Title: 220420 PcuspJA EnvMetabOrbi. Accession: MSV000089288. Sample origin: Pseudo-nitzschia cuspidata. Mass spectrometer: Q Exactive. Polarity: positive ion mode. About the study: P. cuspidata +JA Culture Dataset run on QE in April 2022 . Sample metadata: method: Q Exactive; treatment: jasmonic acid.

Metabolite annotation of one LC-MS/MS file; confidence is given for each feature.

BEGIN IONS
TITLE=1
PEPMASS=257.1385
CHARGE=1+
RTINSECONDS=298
239.1281 458 C13H19O4+ (loss of H2O)
221.1175 875 C13H17O3+ (loss of 2 H2O)
207.1018 500 C12H15O3+ (loss of CH6O2)
193.1225 652 C12H17O2+ (loss of CH2O2 + H2O)
161.0963 473 C11H13O+ (loss of C2H8O4)
151.0755 999 C9H11O2+ (loss of C4H10O3)
113.0598 634 C6H9O2+ (loss of C7H12O3)
111.0806 476 C7H11O+ (loss of C6H10O4)
111.0442 473 C6H7O2+ (loss of C7H14O3)
101.0598 455 C5H9O2+ (loss of C8H12O3)
END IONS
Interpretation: The ion is C13H21O5+.

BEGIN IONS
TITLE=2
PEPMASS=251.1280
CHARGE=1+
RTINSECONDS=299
251.1279 999 C14H19O4+ precursor
233.1174 272 C14H17O3+ (loss of H2O)
209.1173 324 C12H17O3+ (loss of C2H2O)
195.0653 387 C10H11O4+ (loss of C4H8)
191.1067 125 C12H15O2+ (loss of C2H4O2)
177.0548 276 C10H9O3+ (loss of C4H10O)
173.0964 118 C12H13O+ (loss of C2H6O3)
149.0963 169 C10H13O+ (loss of C4H6O3)
149.0600 146 C9H9O2+ (loss of C5H10O2)
145.1012 129 C11H13+ (loss of C3H6O4)
END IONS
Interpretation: Likely formula C14H18O4 ([M+H]+, ion C14H19O4+).

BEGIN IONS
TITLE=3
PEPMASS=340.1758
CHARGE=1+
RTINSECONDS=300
340.1769 999 C17H26NO6+ precursor
294.1701 770 C16H24NO4+ (loss of CH2O2)
262.1438 222 C15H20NO3+ (loss of C2H6O3)
207.1381 219 C13H19O2+ (loss of C4H7NO4)
203.1068 361 C13H15O2+ (loss of C4H11NO4)
202.1228 276 C13H16NO+ (loss of C4H10O5)
175.1118 470 C12H15O+ (loss of C5H11NO5)
133.1012 202
95.0856 395 C7H11+
80.0497 203 C5H6N+
END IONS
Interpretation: The ion is C17H26NO6+.

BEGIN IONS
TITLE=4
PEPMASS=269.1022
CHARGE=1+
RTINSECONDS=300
251.0916 35
237.0760 354 C12H13O5+ (loss of CH4O)
223.0604 125 C11H11O5+ (loss of C2H6O)
219.0656 37
205.0497 82 C11H9O4+ (loss of C2H8O2)
177.0548 964 C10H9O3+ (loss of C3H8O3)
167.0705 999 C9H11O3+ (loss of C4H6O3)
165.0911 25
149.0599 210 C9H9O2+ (loss of C4H8O4)
91.0542 24
END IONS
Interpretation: Likely formula C13H16O6 ([M+H]+, ion C13H17O6+).

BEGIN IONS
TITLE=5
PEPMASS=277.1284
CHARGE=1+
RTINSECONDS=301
245.1023 55 C11H17O6+ (loss of CH4O)
227.0915 84 C11H15O5+ (loss of CH6O2)
213.0758 124 C10H13O5+ (loss of C2H8O2)
195.0653 999 C10H11O4+ (loss of C2H10O3)
181.0496 115 C9H9O4+ (loss of C3H12O3)
167.0704 503 C9H11O3+ (loss of C3H10O4)
153.0547 120
135.0441 77 C8H7O2+ (loss of C4H14O5)
107.0492 473 C7H7O+ (loss of C5H14O6)
79.0545 55 C6H7+ (loss of C6H14O7)
END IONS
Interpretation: Likely formula C12H20O7 ([M+H]+, ion C12H21O7+).

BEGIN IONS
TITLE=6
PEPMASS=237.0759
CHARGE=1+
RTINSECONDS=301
205.0857 311
191.1066 198
177.0909 330
177.0548 712 C10H9O3+ (loss of C2H4O2)
167.0705 999 C9H11O3+ (loss of C3H2O2)
163.0755 253 C10H11O2+ (loss of C2H2O3)
159.0806 323 C11H11O+ (loss of CH2O4)
149.0599 225 C9H9O2+ (loss of C3H4O3)
131.0857 278
99.0442 276 C5H7O2+ (loss of C7H6O3)
END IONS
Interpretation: The ion is C12H13O5+. Co-elutes with 4, which gives this ion as a fragment: possibly formed in the source.

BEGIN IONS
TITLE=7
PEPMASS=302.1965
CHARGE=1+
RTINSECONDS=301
267.1607 587
267.1246 883
221.1179 583 C13H17O3+ (loss of C2H11NO2)
209.1175 709 C12H17O3+ (loss of C3H11NO2)
207.1017 606 C12H15O3+ (loss of C3H13NO2)
139.0755 691 C8H11O2+ (loss of C7H17NO3)
113.0598 955 C6H9O2+ (loss of C9H19NO3)
111.0806 806 C7H11O+ (loss of C8H17NO4)
101.0598 562 C5H9O2+
97.0649 999 C6H9O+
END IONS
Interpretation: Likely formula C15H24O5 ([M+NH4]+, ion C15H28NO5+).

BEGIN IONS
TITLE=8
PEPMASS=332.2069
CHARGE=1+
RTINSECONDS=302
315.1803 65 C16H27O6+ (loss of NH3)
297.1705 118 C16H25O5+ (loss of H2O + NH3)
279.1591 76 C16H23O4+ (loss of 2 H2O + NH3)
171.1018 75 C9H15O3+ (loss of C7H15NO3)
169.0861 999 C9H13O3+ (loss of C7H17NO3)
153.0912 62 C9H13O2+ (loss of C7H17NO4)
123.0805 105
113.0598 267 C6H9O2+
111.0806 97 C7H11O+
109.0649 350 C7H9O+
END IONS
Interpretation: Likely formula C16H26O6 ([M+NH4]+, ion C16H30NO6+).

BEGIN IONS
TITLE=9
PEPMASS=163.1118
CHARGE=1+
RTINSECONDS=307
163.1119 999 C11H15O+ precursor
145.1013 586 C11H13+ (loss of H2O)
127.0755 70
121.1013 363
119.0857 160 C9H11+ (loss of C2H4O)
117.0699 67 C9H9+ (loss of C2H6O)
107.0856 105 C8H11+ (loss of C3H4O)
105.0700 66 C8H9+ (loss of C3H6O)
93.0700 205 C7H9+ (loss of C4H6O)
81.0701 107 C6H9+ (loss of C5H6O)
END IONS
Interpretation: The ion is C11H15O+.

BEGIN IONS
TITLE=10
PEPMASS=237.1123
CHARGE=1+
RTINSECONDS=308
237.1108 207 C13H17O4+ precursor
205.0860 332 C12H13O3+ (loss of CH4O)
191.1067 999 C12H15O2+ (loss of CH2O2)
177.0912 837 C11H13O2+ (loss of C2H4O2)
163.0755 278 C10H11O2+ (loss of C3H6O2)
161.0962 155 C11H13O+ (loss of C2H4O3)
159.0806 623 C11H11O+ (loss of C2H6O3)
131.0856 873
119.0856 179 C9H11+ (loss of C4H6O4)
117.0700 526 C9H9+ (loss of C4H8O4)
END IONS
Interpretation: The ion is C13H17O4+.

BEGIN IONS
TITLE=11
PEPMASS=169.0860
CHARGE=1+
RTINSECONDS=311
169.0862 169 C9H13O3+ precursor
137.0598 187 C8H9O2+ (loss of CH4O)
125.1074 44
123.0805 273
109.0649 999 C7H9O+ (loss of C2H4O2)
99.0806 39
95.0492 165 C6H7O+ (loss of C3H6O2)
91.0543 234 C7H7+ (loss of C2H6O3)
81.0701 274 C6H9+ (loss of C3H4O3)
79.0545 42 C6H7+ (loss of C3H6O3)
END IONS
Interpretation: The ion is C9H13O3+.

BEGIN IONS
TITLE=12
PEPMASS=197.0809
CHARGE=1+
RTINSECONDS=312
169.0861 438 C9H13O3+ (loss of CO)
165.0549 129 C9H9O3+ (loss of CH4O)
155.1068 104
155.0705 120 C8H11O3+ (loss of C2H2O)
137.0599 461 C8H9O2+ (loss of C2H4O2)
123.0442 238 C7H7O2+ (loss of C3H6O2)
109.0649 999 C7H9O+ (loss of C3H4O3)
95.0493 179 C6H7O+ (loss of C4H6O3)
91.0544 554 C7H7+ (loss of C3H6O4)
81.0701 205 C6H9+ (loss of C4H4O4)
END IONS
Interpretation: The ion is C10H13O4+.

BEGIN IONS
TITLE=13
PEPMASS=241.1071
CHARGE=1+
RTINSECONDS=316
241.1073 127 C12H17O5+ precursor
223.0969 36
209.0811 132 C11H13O4+ (loss of CH4O)
195.1017 73 C11H15O3+ (loss of CH2O2)
181.0861 68 C10H13O3+ (loss of C2H4O2)
177.0548 635 C10H9O3+ (loss of C2H8O2)
167.0705 999 C9H11O3+ (loss of C3H6O2)
149.0962 25
149.0599 171 C9H9O2+ (loss of C3H8O3)
121.0649 31
END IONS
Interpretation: The ion is C12H17O5+.

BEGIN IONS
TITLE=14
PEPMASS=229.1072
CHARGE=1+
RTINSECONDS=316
197.0808 133 C10H13O4+ (loss of CH4O)
169.0860 999 C9H13O3+ (loss of C2H4O2)
165.0548 65 C9H9O3+ (loss of C2H8O2)
155.0703 105 C8H11O3+ (loss of C3H6O2)
151.0754 46 C9H11O2+ (loss of C2H6O3)
137.0597 205 C8H9O2+ (loss of C3H8O3)
123.0440 83
109.0648 311 C7H9O+ (loss of C4H8O4)
91.0543 161 C7H7+ (loss of C4H10O5)
81.0701 50 C6H9+ (loss of C5H8O5)
END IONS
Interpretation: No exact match. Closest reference: 1-(2-hydroxy-4,6-dimethoxyphenyl)-2-methoxyethan-1-one, COCC(=O)c1c(O)cc(OC)cc1OC ([M+H]+ 227.0914), shifted by +2.0157 (+H2). Likely C11H16O5, observed as [M+H]+. Probably two more hydrogens (a reduced form); the site is not known. The formula is firmer than the structure.

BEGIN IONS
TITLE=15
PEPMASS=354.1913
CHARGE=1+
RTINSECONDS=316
354.1920 999 C18H28NO6+ precursor
294.1703 779 C16H24NO4+ (loss of C2H4O2)
262.1440 218 C15H20NO3+ (loss of C3H8O3)
234.1490 174 C14H20NO2+ (loss of C4H8O4)
203.1067 149 C13H15O2+ (loss of C5H13NO4)
202.1228 210 C13H16NO+ (loss of C5H12O5)
175.1120 163 C12H15O+ (loss of C6H13NO5)
95.0856 299 C7H11+
88.0394 358 C3H6NO2+
80.0497 194 C5H6N+
END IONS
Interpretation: Likely formula C18H27NO6 ([M+H]+, ion C18H28NO6+).
Candidates for C18H27NO6 [M+H]+, with the chance of each: COC(=O)CC1C(C(C)=CC=CC(C)C(=O)OC)CNC1C(=O)OC (in silico), p=14%; something else, p=86%

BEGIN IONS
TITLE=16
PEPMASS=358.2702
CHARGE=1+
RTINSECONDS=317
323.1493 33
305.1385 22
259.2012 23
245.1865 41 C12H25N2O3+ (loss of C6H11NO)
213.1600 283 C11H21N2O2+ (loss of C7H15NO2)
185.1651 779 C10H21N2O+ (loss of C8H15NO3)
146.1177 248 C7H16NO2+
86.0966 999 C5H12N+
END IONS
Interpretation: Likely formula C18H35N3O4 ([M+H]+, ion C18H36N3O4+).

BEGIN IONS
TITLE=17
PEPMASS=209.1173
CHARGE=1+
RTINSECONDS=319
209.1174 359 C12H17O3+ precursor
191.1068 284 C12H15O2+ (loss of H2O)
163.1119 241 C11H15O+ (loss of CH2O2)
149.0963 725 C10H13O+ (loss of C2H4O2)
145.1013 345 C11H13+ (loss of CH2O2 + H2O)
131.0856 999
127.1231 182
121.1012 198
121.0649 271 C8H9O+ (loss of C4H8O2)
107.0856 278 C8H11+ (loss of C4H6O3)
END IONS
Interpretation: The ion is C12H17O3+.

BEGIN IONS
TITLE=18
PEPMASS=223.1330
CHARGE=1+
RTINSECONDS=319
223.1329 354 C13H19O3+ precursor
205.0862 448
177.0912 969 C11H13O2+ (loss of C2H6O)
163.1119 231 C11H15O+ (loss of C2H4O2)
163.0755 396 C10H11O2+ (loss of C3H8O)
159.0806 574 C11H11O+ (loss of C2H8O2)
149.0963 460 C10H13O+ (loss of C3H6O2)
145.1013 501 C11H13+ (loss of C2H6O3)
131.0856 999
117.0700 541 C9H9+ (loss of C4H10O3)
END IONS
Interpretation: The ion is C13H19O3+.

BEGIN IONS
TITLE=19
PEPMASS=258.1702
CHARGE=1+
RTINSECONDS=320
223.1331 145 C13H19O3+ (loss of H2O + NH3)
209.1174 999 C12H17O3+ (loss of CH7NO)
191.1068 348 C12H15O2+ (loss of CH9NO2)
163.1119 166 C11H15O+ (loss of C2H9NO3)
149.0963 337 C10H13O+ (loss of C3H11NO3)
145.1013 251 C11H13+ (loss of C2H11NO4)
131.0856 853
121.1012 79
121.0649 135 C8H9O+ (loss of C5H15NO3)
107.0856 104 C8H11+ (loss of C5H13NO4)
END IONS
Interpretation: The ion is C13H24NO4+.

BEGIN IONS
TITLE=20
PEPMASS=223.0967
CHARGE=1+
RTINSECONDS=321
205.1225 168
191.1068 197
177.0912 284
163.1119 317
149.0963 577 C10H13O+ (loss of C2H2O3)
145.1013 635 C11H13+ (loss of CH2O4)
131.0856 999
121.1013 213
117.0699 209 C9H9+ (loss of C3H6O4)
107.0856 174 C8H11+ (loss of C4H4O4)
END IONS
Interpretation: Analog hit: 12-hydroxyjasmonic acid | O=C(O)CC1CCC(=O)C1CC=CCCO | [M+H]+ | delta -4.0313 | -H4. Likely C12H14O4, observed as [M+H]+. The scaffold is a hypothesis.

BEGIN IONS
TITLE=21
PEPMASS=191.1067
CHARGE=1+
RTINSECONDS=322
191.1068 334 C12H15O2+ precursor
173.0965 57 C12H13O+ (loss of H2O)
163.1119 59 C11H15O+ (loss of CO)
149.0963 87 C10H13O+ (loss of C2H2O)
145.1014 432 C11H13+ (loss of CH2O2)
131.0857 999
117.0700 72 C9H9+ (loss of C3H6O2)
105.0700 58 C8H9+ (loss of C4H6O2)
93.0701 33
91.0544 60 C7H7+ (loss of C5H8O2)
END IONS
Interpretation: The ion is C12H15O2+.

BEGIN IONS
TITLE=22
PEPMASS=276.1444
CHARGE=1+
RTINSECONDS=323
259.1179 102 C12H19O6+ (loss of NH3)
241.1072 109 C12H17O5+ (loss of H2O + NH3)
227.0918 297 C11H15O5+ (loss of CH7NO)
209.0811 999 C11H13O4+ (loss of CH9NO2)
195.0654 343 C10H11O4+ (loss of C2H11NO2)
181.0861 174 C10H13O3+ (loss of C2H9NO3)
177.0549 206 C10H9O3+ (loss of C2H13NO3)
153.0548 114
149.0600 188 C9H9O2+ (loss of C3H13NO4)
121.0649 149 C8H9O+ (loss of C4H13NO5)
END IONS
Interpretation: Likely formula C12H18O6 ([M+NH4]+, ion C12H22NO6+).

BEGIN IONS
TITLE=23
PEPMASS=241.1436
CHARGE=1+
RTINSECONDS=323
223.1331 551 C13H19O3+ (loss of H2O)
209.0811 230
191.1068 519 C12H15O2+ (loss of CH6O2)
167.1068 261 C10H15O2+ (loss of C3H6O2)
163.1119 418 C11H15O+ (loss of C2H6O3)
149.0963 712 C10H13O+ (loss of C3H8O3)
145.1013 599 C11H13+ (loss of C2H8O4)
131.0856 637
107.0856 230 C8H11+ (loss of C5H10O4)
85.0650 999 C5H9O+ (loss of C8H12O3)
END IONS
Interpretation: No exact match. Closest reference: 12-hydroxyjasmonic acid, O=C(O)CC1CCC(=O)C1CC=CCCO ([M+H]+ 227.1278), shifted by +14.0157 (+CH2). That gives C13H20O4 ([M+H]+). The scaffold is a hypothesis.

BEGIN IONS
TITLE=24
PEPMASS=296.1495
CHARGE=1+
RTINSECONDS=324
278.1390 226 C15H20NO4+ (loss of H2O)
250.1441 248 C14H20NO3+ (loss of CH2O2)
149.0963 999 C10H13O+ (loss of C5H9NO4)
142.0501 313 C6H8NO3+ (loss of C9H14O2)
131.0857 184
130.0500 304 C5H8NO3+ (loss of C10H14O2)
121.1013 617
114.0551 284 C5H8NO2+ (loss of C10H14O3)
93.0700 501 C7H9+
84.0446 299 C4H6NO+
END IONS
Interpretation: The ion is C15H22NO5+.

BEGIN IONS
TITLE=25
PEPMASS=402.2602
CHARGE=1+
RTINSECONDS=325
257.1499 141 C12H21N2O4+ (loss of C7H15NO2)
239.1394 391 C12H19N2O3+ (loss of C7H17NO3)
229.1551 999 C11H21N2O3+ (loss of C8H15NO3)
211.1444 977 C11H19N2O2+ (loss of C8H17NO4)
197.1289 201 C10H17N2O2+
184.1334 235 C10H18NO2+
146.1178 321 C7H16NO2+
129.0660 156 C5H9N2O2+
116.0708 173 C5H10NO2+
86.0966 432 C5H12N+
END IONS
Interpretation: Likely formula C19H35N3O6 ([M+H]+, ion C19H36N3O6+).

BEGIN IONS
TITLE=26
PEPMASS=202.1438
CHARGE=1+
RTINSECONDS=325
170.1178 999 C9H16NO2+ (loss of CH4O)
153.0912 215 C9H13O2+ (loss of CH7NO)
152.1072 149 C9H14NO+ (loss of CH6O2)
142.1228 133 C8H16NO+ (loss of C2H4O2)
135.0805 251 C9H11O+ (loss of CH9NO2)
125.0962 476 C8H13O+ (loss of C2H7NO2)
124.1123 100 C8H14N+ (loss of C2H6O3)
107.0856 304 C8H11+ (loss of C2H9NO3)
97.1013 322 C7H13+ (loss of C3H7NO3)
83.0858 98 C6H11+ (loss of C4H9NO3)
END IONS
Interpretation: Likely formula C10H19NO3 ([M+H]+, ion C10H20NO3+).
Candidates for C10H19NO3 [M+H]+, with the chance of each: methyl 9-amino-9-oxononanoate, COC(=O)CCCCCCCC(N)=O, p=42%; 10-amino-10-oxodecanoic acid, NC(=O)CCCCCCCCC(=O)O, p=3%; 8-amino-3,6-dimethyl-8-oxooctanoic acid, CC(CCC(C)CC(=O)O)CC(N)=O, p=3%; something else, p=52%

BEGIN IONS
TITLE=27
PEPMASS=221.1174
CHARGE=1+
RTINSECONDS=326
221.1171 721 C13H17O3+ precursor
189.0910 258 C12H13O2+ (loss of CH4O)
161.0963 873 C11H13O+ (loss of C2H4O2)
147.0806 999 C10H11O+ (loss of C3H6O2)
143.0856 525 C11H11+ (loss of C2H6O3)
133.1012 443
119.0856 544 C9H11+ (loss of C4H6O3)
105.0699 246 C8H9+ (loss of C5H8O3)
91.0543 143 C7H7+ (loss of C6H10O3)
79.0545 152 C6H7+ (loss of C7H10O3)
END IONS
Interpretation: The ion is C13H17O3+.

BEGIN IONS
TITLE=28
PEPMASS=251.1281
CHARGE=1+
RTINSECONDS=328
251.1278 999 C14H19O4+ precursor
233.1173 260 C14H17O3+ (loss of H2O)
195.0654 385 C10H11O4+ (loss of C4H8)
191.1068 139 C12H15O2+ (loss of C2H4O2)
187.1117 94 C13H15O+ (loss of CH2O2 + H2O)
177.0550 144 C10H9O3+ (loss of C4H10O)
173.0963 139 C12H13O+ (loss of C2H6O3)
149.0600 133 C9H9O2+ (loss of C5H10O2)
145.1013 118 C11H13+ (loss of C3H6O4)
121.0650 88 C8H9O+ (loss of C6H10O3)
END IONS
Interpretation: Likely formula C14H18O4 ([M+H]+, ion C14H19O4+).

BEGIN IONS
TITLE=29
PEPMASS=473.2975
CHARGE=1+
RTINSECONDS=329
328.1891 199 C17H28O6+•
271.1656 999 C13H23N2O4+
257.1498 266 C12H21N2O4+
211.1444 314 C11H19N2O2+
197.1287 207 C10H17N2O2+
157.1338 502 C8H17N2O+
146.1178 241 C7H16NO2+
116.0708 907 C5H10NO2+
86.0966 644 C5H12N+
84.0446 217 C4H6NO+
END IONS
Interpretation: Likely formula C22H40N4O7 ([M+H]+, ion C22H41N4O7+). Class: Polypeptides.

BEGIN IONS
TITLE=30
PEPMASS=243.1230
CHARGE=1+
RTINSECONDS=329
225.1124 246 C12H17O4+ (loss of H2O)
207.1018 892 C12H15O3+ (loss of 2 H2O)
197.1173 208 C11H17O3+ (loss of CH2O2)
183.0656 205 C9H11O4+ (loss of C3H8O)
179.1068 424 C11H15O2+ (loss of CH2O2 + H2O)
165.0912 999 C10H13O2+ (loss of C2H6O3)
165.0549 929 C9H9O3+ (loss of C3H10O2)
153.0549 171 C8H9O3+ (loss of C4H10O2)
137.0599 391 C8H9O2+ (loss of C4H10O3)
133.1013 182
END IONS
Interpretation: Likely formula C12H18O5 ([M+H]+, ion C12H19O5+).

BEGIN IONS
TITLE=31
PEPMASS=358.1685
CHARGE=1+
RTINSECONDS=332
358.1685 999 C17H28NO5S+ precursor
340.1582 849 C17H26NO4S+ (loss of H2O)
266.1223 196
223.1332 365 C13H19O3+ (loss of C4H9NO2S)
202.0896 312 C9H16NO2S+ (loss of C8H12O3)
191.1069 235 C12H15O2+ (loss of C5H13NO3S)
163.1121 191 C11H15O+ (loss of C6H13NO4S)
149.0964 455 C10H13O+
145.1013 296 C11H13+
131.0857 560
END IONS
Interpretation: The ion is C17H28NO5S+.

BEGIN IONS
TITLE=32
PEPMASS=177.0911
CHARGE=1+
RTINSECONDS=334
177.0911 490 C11H13O2+ precursor
159.0807 247 C11H11O+ (loss of H2O)
149.0962 66 C10H13O+ (loss of CO)
149.0235 51
135.0807 34 C9H11O+ (loss of C2H2O)
131.0856 492
117.0700 999 C9H9+ (loss of C2H4O2)
115.0542 44 C9H7+ (loss of C2H6O2)
105.0700 39 C8H9+ (loss of C3H4O2)
91.0543 88 C7H7+ (loss of C4H6O2)
END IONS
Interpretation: Level 3: related to the [M+H]+ ion of 7,8-dihydroxy-3,5,7-trimethyl-8H-isochromen-6-one, CC1=CC2=C(C)C(=O)C(C)(O)C(O)C2=CO1, with -CH2O2 (-46.0055 Da). Likely C11H12O2, observed as [M+H]+. Treat the relationship as a lead only.

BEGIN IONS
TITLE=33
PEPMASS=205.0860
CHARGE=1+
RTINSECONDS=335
205.0854 519 C12H13O3+ precursor
187.0754 179 C12H11O2+ (loss of H2O)
177.0909 120 C11H13O2+ (loss of CO)
161.0961 104 C11H13O+ (loss of CO2)
161.0599 371 C10H9O2+ (loss of C2H4O)
159.0806 999 C11H11O+ (loss of CH2O2)
131.0856 315
119.0856 173 C9H11+ (loss of C3H2O3)
117.0700 431 C9H9+ (loss of C3H4O3)
91.0543 116 C7H7+ (loss of C5H6O3)
END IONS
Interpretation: The ion is C12H13O3+.

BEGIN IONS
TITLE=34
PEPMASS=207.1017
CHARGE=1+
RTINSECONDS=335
207.1017 816 C12H15O3+ precursor
189.0911 432 C12H13O2+ (loss of H2O)
165.0912 570 C10H13O2+ (loss of C2H2O)
163.1120 299 C11H15O+ (loss of CO2)
161.0963 411 C11H13O+ (loss of CH2O2)
147.0806 999 C10H11O+ (loss of C2H4O2)
137.0962 285 C9H13O+ (loss of C3H2O2)
123.0805 246
119.0856 353 C9H11+ (loss of C3H4O3)
109.1013 333 C8H13+ (loss of C4H2O3)
END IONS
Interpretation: The ion is C12H15O3+. May be an in-source fragment.

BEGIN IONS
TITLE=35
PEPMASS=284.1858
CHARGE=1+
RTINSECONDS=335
267.1221 318
252.1230 534
249.1489 999 C15H21O3+ (loss of H2O + NH3)
249.1124 401
239.1278 305 C13H19O4+ (loss of C2H7N)
231.1375 332 C15H19O2+ (loss of 2 H2O + NH3)
221.1172 340 C13H17O3+ (loss of C2H9NO)
207.1027 299 C12H15O3+ (loss of C3H11NO)
192.1013 286
189.0914 320 C12H13O2+ (loss of C3H13NO2)
END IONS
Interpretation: The ion is C15H26NO4+.

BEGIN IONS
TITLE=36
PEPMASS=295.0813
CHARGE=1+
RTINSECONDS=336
281.0659 195 C13H13O7+ (loss of CH2)
263.0550 255 C13H11O6+ (loss of CH4O)
235.0604 359 C12H11O5+ (loss of C2H4O2)
225.0760 999 C11H13O5+ (loss of C3H2O2)
221.0449 168 C11H9O5+ (loss of C3H6O2)
207.0654 275 C11H11O4+ (loss of C3H4O3)
203.0340 551 C11H7O4+ (loss of C3H8O3)
193.0498 154 C10H9O4+ (loss of C4H6O3)
179.0704 522 C10H11O3+ (loss of C4H4O4)
175.0391 361 C10H7O3+ (loss of C4H8O4)
END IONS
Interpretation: The ion is C14H15O7+.

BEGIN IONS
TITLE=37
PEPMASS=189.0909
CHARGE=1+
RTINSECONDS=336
189.0908 823 C12H13O2+ precursor
171.0807 161 C12H11O+ (loss of H2O)
161.0962 424 C11H13O+ (loss of CO)
147.0806 999 C10H11O+ (loss of C2H2O)
143.0856 280 C11H11+ (loss of CH2O2)
133.1013 104
129.0700 106 C10H9+ (loss of C2H4O2)
128.0624 93
119.0857 485 C9H11+ (loss of C3H2O2)
105.0701 223 C8H9+ (loss of C4H4O2)
END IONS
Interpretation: The ion is C12H13O2+. May be an in-source fragment of 34.

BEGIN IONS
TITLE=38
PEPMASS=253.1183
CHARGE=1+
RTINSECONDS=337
253.1193 999 C12H17N2O4+ precursor
235.1330 129
221.0929 805 C11H13N2O3+ (loss of CH4O)
193.1227 148
189.0663 103 C10H9N2O2+ (loss of C2H8O2)
175.1118 103
175.0755 93 C11H11O2+ (loss of CH6N2O2)
165.0912 98 C10H13O2+ (loss of C2H4N2O2)
161.0711 582 C9H9N2O+ (loss of C3H8O3)
147.1169 338 C11H15+ (loss of CH2N2O4)
END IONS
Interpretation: Likely formula C12H16N2O4 ([M+H]+, ion C12H17N2O4+).
